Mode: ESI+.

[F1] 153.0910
(153.0911, 100) [C9H13O2+ (precursor)], (107.0859, 85) [C8H11+ (CH2O2 lost)], (97.0651, 63) [C6H9O+ (C3H4O lost)], (79.0548, 56) [C6H7+ (C3H6O2 lost)], (93.0704, 53) [C7H9+ (C2H4O2 lost)], (69.0706, 42) [C5H9+ (C4H4O2 lost)], (135.0805, 39) [C9H11O+ (H2O lost)], (55.0550, 39) [C4H7+ (C5H6O2 lost)], (83.0497, 38) [C5H7O+ (C4H6O lost)], (67.0549, 38) [C5H7+ (C4H6O2 lost)]
Assignment: Ion formula C9H13O2+; adduct and structure open. (p = 1.00). Eluted at 5 s.

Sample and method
Instrument: Q Exactive Plus
Preparation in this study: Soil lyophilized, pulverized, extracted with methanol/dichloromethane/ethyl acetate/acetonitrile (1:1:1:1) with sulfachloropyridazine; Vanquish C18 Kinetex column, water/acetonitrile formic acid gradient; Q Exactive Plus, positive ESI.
Material: backyard soil
Extract: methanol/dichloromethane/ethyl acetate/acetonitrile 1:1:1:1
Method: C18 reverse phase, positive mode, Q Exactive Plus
State: OK
Setting: city: Newalla
Study: Universtiy of Oklahoma USA soils 2019
